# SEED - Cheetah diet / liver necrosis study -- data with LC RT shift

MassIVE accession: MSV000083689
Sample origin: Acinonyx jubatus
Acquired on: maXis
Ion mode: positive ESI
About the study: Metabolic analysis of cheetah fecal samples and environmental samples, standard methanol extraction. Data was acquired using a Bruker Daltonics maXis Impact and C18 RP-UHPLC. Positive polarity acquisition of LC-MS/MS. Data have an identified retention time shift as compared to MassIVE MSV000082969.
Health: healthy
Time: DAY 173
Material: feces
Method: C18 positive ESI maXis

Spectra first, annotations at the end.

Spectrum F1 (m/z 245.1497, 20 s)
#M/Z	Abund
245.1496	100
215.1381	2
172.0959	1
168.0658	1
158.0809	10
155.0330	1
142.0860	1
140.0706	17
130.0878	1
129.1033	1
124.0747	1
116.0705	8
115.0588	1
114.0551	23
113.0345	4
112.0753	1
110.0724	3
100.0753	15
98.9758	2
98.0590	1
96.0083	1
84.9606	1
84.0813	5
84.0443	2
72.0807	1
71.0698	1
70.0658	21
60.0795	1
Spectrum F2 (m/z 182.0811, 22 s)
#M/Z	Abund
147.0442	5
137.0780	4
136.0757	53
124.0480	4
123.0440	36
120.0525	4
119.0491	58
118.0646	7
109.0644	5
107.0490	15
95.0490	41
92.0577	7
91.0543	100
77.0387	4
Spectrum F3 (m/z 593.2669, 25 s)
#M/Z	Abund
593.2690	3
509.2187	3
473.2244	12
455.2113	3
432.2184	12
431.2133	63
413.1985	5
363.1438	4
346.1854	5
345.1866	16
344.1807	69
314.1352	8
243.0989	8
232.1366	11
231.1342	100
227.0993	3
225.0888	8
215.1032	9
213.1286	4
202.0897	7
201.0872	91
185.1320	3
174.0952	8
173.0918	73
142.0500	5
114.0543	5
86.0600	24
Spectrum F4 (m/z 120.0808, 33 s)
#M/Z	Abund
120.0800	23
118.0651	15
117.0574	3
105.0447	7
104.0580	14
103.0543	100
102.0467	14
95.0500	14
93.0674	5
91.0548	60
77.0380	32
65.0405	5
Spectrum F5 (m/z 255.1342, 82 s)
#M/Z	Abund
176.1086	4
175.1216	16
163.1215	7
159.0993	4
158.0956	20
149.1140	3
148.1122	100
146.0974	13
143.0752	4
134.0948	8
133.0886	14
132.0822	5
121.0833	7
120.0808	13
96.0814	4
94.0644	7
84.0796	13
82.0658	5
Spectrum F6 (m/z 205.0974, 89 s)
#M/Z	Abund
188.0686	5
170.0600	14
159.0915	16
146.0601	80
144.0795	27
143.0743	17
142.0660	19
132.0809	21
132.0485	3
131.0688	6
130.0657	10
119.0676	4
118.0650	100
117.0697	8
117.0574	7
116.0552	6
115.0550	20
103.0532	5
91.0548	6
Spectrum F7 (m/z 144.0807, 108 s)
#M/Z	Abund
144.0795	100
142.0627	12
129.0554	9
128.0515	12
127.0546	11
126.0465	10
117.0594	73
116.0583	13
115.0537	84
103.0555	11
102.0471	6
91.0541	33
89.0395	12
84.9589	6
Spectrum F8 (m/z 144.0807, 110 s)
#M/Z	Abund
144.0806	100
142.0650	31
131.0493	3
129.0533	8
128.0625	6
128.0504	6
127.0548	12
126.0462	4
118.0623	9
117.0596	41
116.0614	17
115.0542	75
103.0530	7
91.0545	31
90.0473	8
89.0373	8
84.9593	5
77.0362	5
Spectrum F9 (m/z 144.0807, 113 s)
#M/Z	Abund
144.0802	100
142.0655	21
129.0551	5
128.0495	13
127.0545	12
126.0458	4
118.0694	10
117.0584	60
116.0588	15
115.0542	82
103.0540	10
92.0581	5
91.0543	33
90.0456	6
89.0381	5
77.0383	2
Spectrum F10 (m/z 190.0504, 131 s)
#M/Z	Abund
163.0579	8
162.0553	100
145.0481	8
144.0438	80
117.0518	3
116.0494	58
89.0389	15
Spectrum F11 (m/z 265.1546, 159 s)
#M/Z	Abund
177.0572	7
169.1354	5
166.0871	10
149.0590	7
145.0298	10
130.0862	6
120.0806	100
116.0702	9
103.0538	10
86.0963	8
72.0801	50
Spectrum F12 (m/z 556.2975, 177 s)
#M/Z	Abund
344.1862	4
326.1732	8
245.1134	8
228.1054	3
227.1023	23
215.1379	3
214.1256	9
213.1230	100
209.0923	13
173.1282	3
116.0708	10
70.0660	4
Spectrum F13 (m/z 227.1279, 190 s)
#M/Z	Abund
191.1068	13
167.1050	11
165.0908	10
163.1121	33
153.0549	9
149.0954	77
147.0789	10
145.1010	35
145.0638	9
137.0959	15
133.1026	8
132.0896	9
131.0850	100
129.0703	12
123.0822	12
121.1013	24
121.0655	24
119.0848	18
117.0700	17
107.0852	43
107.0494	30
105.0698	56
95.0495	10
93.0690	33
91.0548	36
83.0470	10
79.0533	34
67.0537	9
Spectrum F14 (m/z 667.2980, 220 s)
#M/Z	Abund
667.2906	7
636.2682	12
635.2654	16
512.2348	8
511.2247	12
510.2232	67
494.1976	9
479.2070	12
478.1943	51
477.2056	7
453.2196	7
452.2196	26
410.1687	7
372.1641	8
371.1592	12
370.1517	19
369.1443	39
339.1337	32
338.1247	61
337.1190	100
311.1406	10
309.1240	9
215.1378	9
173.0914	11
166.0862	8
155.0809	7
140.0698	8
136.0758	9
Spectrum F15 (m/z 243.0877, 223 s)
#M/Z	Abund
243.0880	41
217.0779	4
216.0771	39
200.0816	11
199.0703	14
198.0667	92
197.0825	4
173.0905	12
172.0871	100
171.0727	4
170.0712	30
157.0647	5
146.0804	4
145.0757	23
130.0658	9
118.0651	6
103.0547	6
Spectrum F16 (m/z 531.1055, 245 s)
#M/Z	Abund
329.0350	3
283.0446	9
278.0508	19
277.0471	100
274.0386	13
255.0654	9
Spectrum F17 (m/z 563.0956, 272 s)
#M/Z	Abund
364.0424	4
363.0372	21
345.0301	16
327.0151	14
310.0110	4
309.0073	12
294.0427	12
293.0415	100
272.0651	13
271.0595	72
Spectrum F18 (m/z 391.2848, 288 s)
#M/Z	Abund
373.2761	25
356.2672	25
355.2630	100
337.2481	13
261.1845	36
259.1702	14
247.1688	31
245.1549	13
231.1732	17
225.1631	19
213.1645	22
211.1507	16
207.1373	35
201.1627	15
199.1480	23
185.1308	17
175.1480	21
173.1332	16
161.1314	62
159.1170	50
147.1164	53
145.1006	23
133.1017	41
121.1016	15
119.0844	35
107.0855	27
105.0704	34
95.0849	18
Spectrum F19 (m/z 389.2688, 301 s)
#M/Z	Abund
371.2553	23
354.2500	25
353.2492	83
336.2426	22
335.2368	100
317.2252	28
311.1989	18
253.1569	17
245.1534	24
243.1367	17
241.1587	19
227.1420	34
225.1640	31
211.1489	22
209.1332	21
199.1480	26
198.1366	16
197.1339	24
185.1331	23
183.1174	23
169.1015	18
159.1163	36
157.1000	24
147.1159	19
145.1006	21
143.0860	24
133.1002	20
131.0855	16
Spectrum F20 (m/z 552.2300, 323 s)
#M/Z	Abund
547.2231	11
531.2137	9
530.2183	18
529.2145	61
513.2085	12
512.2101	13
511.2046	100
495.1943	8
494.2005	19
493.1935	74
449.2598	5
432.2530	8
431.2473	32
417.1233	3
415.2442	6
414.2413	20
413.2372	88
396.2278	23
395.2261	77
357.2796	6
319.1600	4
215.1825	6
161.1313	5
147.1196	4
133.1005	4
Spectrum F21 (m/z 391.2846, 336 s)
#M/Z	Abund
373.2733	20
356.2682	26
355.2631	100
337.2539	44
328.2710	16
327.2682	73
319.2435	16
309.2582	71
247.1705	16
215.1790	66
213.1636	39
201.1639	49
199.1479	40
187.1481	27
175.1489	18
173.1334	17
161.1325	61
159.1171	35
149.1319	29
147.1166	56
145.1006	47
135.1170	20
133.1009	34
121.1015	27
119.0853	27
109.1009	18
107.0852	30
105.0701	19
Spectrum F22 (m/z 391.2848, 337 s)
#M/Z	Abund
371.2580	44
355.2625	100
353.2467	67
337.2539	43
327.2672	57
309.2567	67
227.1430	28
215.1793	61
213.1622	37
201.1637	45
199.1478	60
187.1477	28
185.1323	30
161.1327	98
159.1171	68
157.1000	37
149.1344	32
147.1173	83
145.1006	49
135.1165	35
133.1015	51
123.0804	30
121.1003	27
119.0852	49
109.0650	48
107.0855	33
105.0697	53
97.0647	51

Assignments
F1 (245.1497): C11H21N2O4+; most likely C11H21N2O4 as [M]+. No structure assigned. Class: Carboxylic acids and derivatives.
Peaks: 70.0658: C4H8N+ (loss of C7H13NO4) | 72.0807: C4H10N+ (loss of C7H11NO4) | 84.0443: C4H6NO+ (loss of C7H15NO3) | 84.0813: C5H10N+ (loss of C6H11NO4) | 96.0083: C4H2NO2+ (loss of C7H19NO2) | 100.0753: C5H10NO+ (loss of C6H11NO3) | 112.0753: C6H10NO+ (loss of C5H11NO3) | 113.0345: C4H5N2O2+ (loss of C7H16O2) | 114.0551: C5H8NO2+ (loss of C6H13NO2) | 116.0705: C5H10NO2+ (loss of C6H11NO2) | 124.0747: C7H10NO+ (loss of C4H11NO3) | 140.0706: C7H10NO2+ (loss of C4H11NO2) | 158.0809: C7H12NO3+ (loss of C4H9NO) | 168.0658: C8H10NO3+ (loss of C3H11NO) | 215.1381: C10H19N2O3+ (loss of CH2O) | 245.1496: C11H21N2O4+ precursor
Possible structures for C11H21N2O4 [M]+ (probability): C[N+](C)(C)C(CO)C(=O)N1CCCC1C(=O)O (in silico): 18% | other: 82%
F2 (182.0811): [M+H]+, C9H11NO3, NC(Cc1ccc(O)cc1)C(=O)O, Tyrosine [level 2] Stereochemistry is not determined. Compound class: Organic acids and derivatives / Carboxylic acids and derivatives.
Peaks: 77.0387: C6H5+ phenyl | 91.0543: C7H7+ benzyl/tropylium | 95.0490: C6H7O+ (*c1ccc(O)cc1) | 107.0490: C7H7O+ hydroxybenzyl | 109.0644: C7H9O+ (*Cc1ccc(O)cc1) | 118.0646: C8H8N+ (loss of CH2O2 + H2O) | 119.0491: C8H7O+ (loss of CH5NO2) | 123.0440: C7H7O2+ (loss of C2H5NO) | 136.0757: C8H10NO+ tyrosine immonium | 147.0442: C9H7O2+ (loss of H2O + NH3)
F3 (593.2669): C24H41N4O13+; most likely C24H40N4O13 as [M+H]+. No structure assigned. Class: Carboxylic acids and derivatives.
Peaks: 86.0600: C4H8NO+ | 114.0543: C5H8NO2+ | 142.0500: C6H8NO3+ | 173.0918: C7H13N2O3+ | 201.0872: C8H13N2O4+ | 215.1032: C9H15N2O4+ | 231.1342: C10H19N2O4+ | 314.1352: C13H20N3O6+ | 344.1807: C15H26N3O6+ | 431.2133: C18H31N4O8+ (loss of C6H10O5) | 593.2690: C24H41N4O13+ precursor
Possible structures for C24H40N4O13 [M+H]+ (probability): CC(C)C(NC(=O)C1CC(O)CN1C(=O)C1CC(O)CN1C(=O)C(N)COC1OC(CO)C(O)C(O)C1O)C(=O)O (in silico): 14% | other: 86%
F4 (120.0808): Composition C8H10N+; not identified further.
Peaks: 77.0380: C6H5+ (loss of C2H5N) | 91.0548: C7H7+ (loss of CH3N) | 102.0467: C8H6+• | 103.0543: C8H7+ (loss of NH3) | 120.0800: C8H10N+ precursor
F5 (255.1342): C12H19N2O4+; most likely C12H18N2O4 as [M+H]+. No structure assigned.
Peaks: 82.0658: C5H8N+ (loss of C7H11NO4) | 94.0644: C6H8N+ (loss of C6H11NO4) | 120.0808: C8H10N+ (loss of C4H9NO4) | 133.0886: C9H11N+• | 148.1122: C10H14N+ (loss of C2H5NO4) | 158.0956: C11H12N+ (loss of CH7NO4)
Possible structures for C12H18N2O4 [M+H]+ (probability): pyrraline, NC(CCCCn1c(C=O)ccc1CO)C(=O)O: 30% | other: 70%
F6 (205.0974): [M+H]+ of Tryptophan (C11H12N2O2); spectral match. NC(Cc1c[nH]c2ccccc12)C(=O)O. Class: Organoheterocyclic compounds > Indoles and derivatives.
Peaks: 91.0548: C7H7+ (loss of C4H6N2O2) | 115.0550: C9H7+ (loss of C2H6N2O2) | 117.0697: C9H9+ (loss of C2H4N2O2) | 118.0650: C8H8N+ (*c1c[nH]c2ccccc12) | 130.0657: C9H8N+ indolylmethyl (quinolinium) | 132.0809: C9H10N+ (*Cc1c[nH]c2ccccc12) | 142.0660: C10H8N+ (loss of CH5NO2) | 146.0601: C9H8NO+ (loss of C2H5NO) | 159.0915: C10H11N2+ tryptophan immonium | 170.0600: C11H8NO+ (loss of H2O + NH3)
F7 (144.0807): Composition C10H10N+; not identified further. Class: Indoles and derivatives.
Peaks: 89.0395: C7H5+ (loss of C3H5N) | 91.0541: C7H7+ (loss of C3H3N) | 115.0537: C9H7+ (loss of CH3N) | 126.0465: C10H6+• | 127.0546: C10H7+ (loss of NH3) | 144.0795: C10H10N+ precursor
F8 (144.0807): Composition C10H10N+; not identified further. Class: Indoles and derivatives.
Peaks: 90.0473: C7H6+• | 91.0545: C7H7+ (loss of C3H3N) | 115.0542: C9H7+ (loss of CH3N) | 116.0614: C9H8+• | 127.0548: C10H7+ (loss of NH3) | 144.0806: C10H10N+ precursor
F9 (144.0807): Composition C10H10N+; not identified further. Class: Indoles and derivatives.
Peaks: 89.0381: C7H5+ (loss of C3H5N) | 91.0543: C7H7+ (loss of C3H3N) | 103.0540: C8H7+ (loss of C2H3N) | 115.0542: C9H7+ (loss of CH3N) | 127.0545: C10H7+ (loss of NH3) | 128.0495: C9H6N+ (loss of CH4) | 144.0802: C10H10N+ precursor
F10 (190.0504): [M+H]+, C10H7NO3, O=C(O)c1cc(O)c2ccccc2n1, Kynurenic acid [level 2] Isomers are not excluded. Belongs to Organoheterocyclic compounds / Quinolines and derivatives.
Peaks: 89.0389: C7H5+ (loss of C3H3NO3) | 116.0494: C8H6N+ (loss of C2H2O3) | 144.0438: C9H6NO+ (loss of CH2O2) | 162.0553: C9H8NO2+ (loss of CO)
F11 (265.1546): C14H21N2O3+; most likely C14H20N2O3 as [M+H]+. No structure assigned. Class: Carboxylic acids and derivatives.
Peaks: 72.0801: C4H10N+ (loss of C10H11NO3) | 86.0963: C5H12N+ (loss of C9H9NO3) | 103.0538: C8H7+ (loss of C6H14N2O3) | 116.0702: C5H10NO2+ (loss of C9H11NO) | 120.0806: C8H10N+ (loss of C6H11NO3) | 130.0862: C6H12NO2+ (loss of C8H9NO) | 149.0590: C9H9O2+ (loss of C5H12N2O) | 166.0871: C9H12NO2+ (loss of C5H9NO)
F12 (556.2975): C25H42N5O9+; most likely C25H41N5O9 as [M+H]+. No structure assigned.
Peaks: 116.0708: C5H10NO2+ | 209.0923: C10H13N2O3+ | 213.1230: C10H17N2O3+ | 227.1023: C10H15N2O4+ | 245.1134: C10H17N2O5+
Possible structures for C25H41N5O9 [M+H]+ (probability): CC(=O)NC(C(=O)NC(C(=O)NC(C(=O)N1CCCC1C(=O)N1CCCC1C(=O)O)C(C)C)C(C)O)C(C)O (in silico): 21% | other: 79%
F13 (227.1279): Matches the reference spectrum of 12-hydroxyjasmonic acid. Formula C12H18O4, ion [M+H]+, structure O=C(O)CC1CCC(=O)C1CC=CCCO. Belongs to Lipids and lipid-like molecules > Fatty Acyls.
Peaks: 79.0533: C6H7+ (loss of C6H12O4) | 91.0548: C7H7+ (loss of C5H12O4) | 93.0690: C7H9+ (loss of C5H10O4) | 95.0495: C6H7O+ (loss of C6H12O3) | 105.0698: C8H9+ (loss of C4H10O4) | 107.0494: C7H7O+ (loss of C5H12O3) | 107.0852: C8H11+ (loss of C4H8O4) | 117.0700: C9H9+ (loss of C3H10O4) | 119.0848: C9H11+ (loss of C3H8O4) | 121.0655: C8H9O+ (loss of C4H10O3) | 121.1013: C9H13+ (loss of C3H6O4) | 129.0703: C10H9+ (loss of C2H10O4) | 131.0850: C10H11+ (loss of C2H8O4) | 137.0959: C9H13O+ (loss of C3H6O3) | 145.1010: C11H13+ (loss of CH6O4) | 149.0954: C10H13O+ (loss of C2H6O3) | 153.0549: C8H9O3+ (loss of C4H10O) | 163.1121: C11H15O+ (loss of CH2O2 + H2O) | 165.0908: C10H13O2+ (loss of C2H6O2) | 191.1068: C12H15O2+ (loss of 2 H2O)
F14 (667.2980): C34H43N4O10+; most likely C34H42N4O10 as [M+H]+. No structure assigned. Class: Tetrapyrroles and derivatives.
Peaks: 136.0758: C8H10NO+ | 140.0698: C7H10NO2+ | 155.0809: C7H11N2O2+ | 166.0862: C9H12NO2+ | 173.0914: C7H13N2O3+ | 309.1240: C18H17N2O3+ | 337.1190: C19H17N2O4+ | 338.1247: C19H18N2O4+• | 339.1337: C19H19N2O4+ | 369.1443: C20H21N2O5+ | 370.1517: C20H22N2O5+• | 371.1592: C20H23N2O5+ | 372.1641: C17H26NO8+ | 453.2196: C17H33N4O10+ | 477.2056: C32H29O4+ (loss of C2H14N4O6) | 478.1943: C23H30N2O9+• | 479.2070: C28H31O7+ (loss of C6H12N4O3) | 494.1976: C31H28NO5+ (loss of C3H15N3O5) | 510.2232: C27H32N3O7+ (loss of C7H11NO3) | 667.2906: C34H43N4O10+ precursor
Possible structures for C34H42N4O10 [M+H]+ (probability): COC(=O)C1C(=O)c2c([nH]c(CC3NC(=O)C(C)=C3CCO)c2C)C1c1[nH]c(CC2NC(=O)C(C(O)CO)=C2C)c(C)c1CCC(=O)O (in silico): 16% | other: 84%
F15 (243.0877): [M+H]+ of lumichrome (C12H10N4O2); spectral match. Cc1cc2nc3[nH]c(=O)[nH]c(=O)c3nc2cc1C. Class: Organoheterocyclic compounds > Pteridines and derivatives.
Peaks: 103.0547: C8H7+ (loss of C4H4N4O2) | 118.0651: C8H8N+ (loss of C4H3N3O2) | 130.0658: C9H8N+ (loss of C3H3N3O2) | 145.0757: C9H9N2+ (loss of C3H2N2O2) | 170.0712: C10H8N3+ (loss of C2H3NO2) | 172.0871: C10H10N3+ (loss of C2HNO2) | 197.0825: C11H9N4+ (loss of CH2O2) | 198.0667: C11H8N3O+ (loss of CH3NO) | 200.0816: C11H10N3O+ (loss of HNCO) | 216.0771: C11H10N3O2+ (loss of HCN) | 243.0880: C12H11N4O2+ precursor
F16 (531.1055): Composition C30H20NaO8+; not identified further.
Peaks: 255.0654: C15H11O4+ | 277.0471: C15H10NaO4+ | 283.0446: C12H11O8+
F17 (563.0956): Composition C30H20NaO10+; not identified further. Class: Isoflavonoids.
Peaks: 271.0595: C15H11O5+ | 293.0415: C15H10NaO5+
F18 (391.2848): C24H39O4+; most likely C24H38O4 as [M+H]+. No structure assigned. Class: Steroids and steroid derivatives.
Peaks: 95.0849: C7H11+ | 105.0704: C8H9+ | 107.0855: C8H11+ | 121.1016: C9H13+ | 133.1017: C10H13+ | 145.1006: C11H13+ | 147.1164: C11H15+ | 159.1170: C12H15+ | 161.1314: C12H17+ | 173.1332: C13H17+ | 175.1480: C13H19+ | 199.1480: C15H19+ (loss of C9H20O4) | 201.1627: C15H21+ (loss of C9H18O4) | 207.1373: C13H19O2+ (loss of C11H20O2) | 213.1645: C16H21+ (loss of C8H18O4) | 247.1688: C16H23O2+ (loss of C8H16O2) | 261.1845: C17H25O2+ (loss of C7H14O2) | 355.2630: C24H35O2+ (loss of 2 H2O)
Possible structures (probability): CC(CCC(=O)O)C1CCC2C3CC(=O)C4CC(O)CCC4(C)C3CCC12C as [M+H]+: 16% | 3beta,7beta-Dihydroxychol-5-en-24-oic Acid, CC(CCC(=O)O)C1CCC2C3C(O)C=C4CC(O)CCC4(C)C3CCC12C as [M+H]+: 6% | Muricholic acid, CC(CCC(=O)O)C1CCC2C3C(O)C(O)C4CC(O)CCC4(C)C3CCC12C as [M+H-H2O]+: 4% | 12alpha-hydroxy-3-oxo-5beta-cholan-24-oate, CC(CCC(=O)O)C1CCC2C3CCC4CC(=O)CCC4(C)C3CC(O)C12C as [M+H]+: 4% | other: 70%
F19 (389.2688): Composition C24H37O4+; not identified further. Class: Steroids and steroid derivatives.
Peaks: 131.0855: C10H11+ | 133.1002: C10H13+ | 143.0860: C11H11+ | 145.1006: C11H13+ | 147.1159: C11H15+ | 159.1163: C12H15+ | 169.1015: C13H13+ | 183.1174: C14H15+ | 185.1331: C14H17+ | 199.1480: C15H19+ (loss of C9H18O4) | 209.1332: C16H17+ (loss of C8H20O4) | 211.1489: C16H19+ (loss of C8H18O4) | 225.1640: C17H21+ (loss of C7H16O4) | 227.1420: C16H19O+ (loss of C8H18O3) | 241.1587: C17H21O+ (loss of C7H16O3) | 245.1534: C16H21O2+ (loss of C8H16O2) | 317.2252: C24H29+ (loss of H8O4) | 335.2368: C24H31O+ (loss of 3 H2O)
Possible structures (probability): 3-Dehydrocholic acid, CC(CCC(=O)O)C1CCC2C3C(O)CC4CC(=O)CCC4(C)C3CC(O)C12C as [M+H-H2O]+: 15% | 3,12-Diketocholanic acid, CC(CCC(=O)O)C1CCC2C3CCC4CC(=O)CCC4(C)C3CC(=O)C12C as [M+H]+: 7% | CC(CCC(=O)O)C1CCC2C3C(O)CC4(O)CC(O)CCC4(C)C3CC(O)C12C as [M+H-2H2O]+: 5% | CC(CCC(=O)O)C1CCC2C3C(O)C(O)C4CC(O)CCC4(C)C3CC(O)C12C as [M+H-2H2O]+: 4% | 1beta-Hydroxycholic acid, CC(CCC(=O)O)C1CCC2C3C(O)CC4CC(O)CC(O)C4(C)C3CC(O)C12C as [M+H-2H2O]+: 4% | other: 65%
F20 (552.2300): Unknown.
F21 (391.2846): [M+H]+ of 12-Ketolithocholic acid (C24H38O4); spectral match. OC1CCC2(C)C(CCC3C2CC(=O)C2(C)C(C(C)CCC(=O)O)CCC32)C1. (Lipids and lipid-like molecules > Steroids and steroid derivatives).
Peaks: 105.0701: C8H9+ | 107.0852: C8H11+ | 109.1009: C8H13+ | 119.0853: C9H11+ | 121.1015: C9H13+ | 133.1009: C10H13+ | 135.1170: C10H15+ | 145.1006: C11H13+ | 147.1166: C11H15+ | 149.1319: C11H17+ | 159.1171: C12H15+ | 161.1325: C12H17+ | 175.1489: C13H19+ | 187.1481: C14H19+ | 199.1479: C15H19+ (loss of C9H20O4) | 201.1639: C15H21+ (loss of C9H18O4) | 213.1636: C16H21+ (loss of C8H18O4) | 215.1790: C16H23+ (loss of C8H16O4) | 309.2582: C23H33+ (loss of CH6O4) | 327.2682: C23H35O+ (loss of CH2O2 + H2O) | 355.2631: C24H35O2+ (loss of 2 H2O) | 373.2733: C24H37O3+ (loss of H2O)
F22 (391.2848): Composition C24H39O4+; not identified further. Class: Steroids and steroid derivatives. Possibly formed in the source.
Peaks: 97.0647: C6H9O+ | 105.0697: C8H9+ | 107.0855: C8H11+ | 109.0650: C7H9O+ | 119.0852: C9H11+ | 121.1003: C9H13+ | 123.0804: C8H11O+ | 133.1015: C10H13+ | 135.1165: C10H15+ | 145.1006: C11H13+ | 147.1173: C11H15+ | 159.1171: C12H15+ | 161.1327: C12H17+ | 185.1323: C14H17+ | 187.1477: C14H19+ | 199.1478: C15H19+ (loss of C9H20O4) | 201.1637: C15H21+ (loss of C9H18O4) | 215.1793: C16H23+ (loss of C8H16O4) | 309.2567: C23H33+ (loss of CH6O4) | 327.2672: C23H35O+ (loss of CH2O2 + H2O) | 355.2625: C24H35O2+ (loss of 2 H2O)
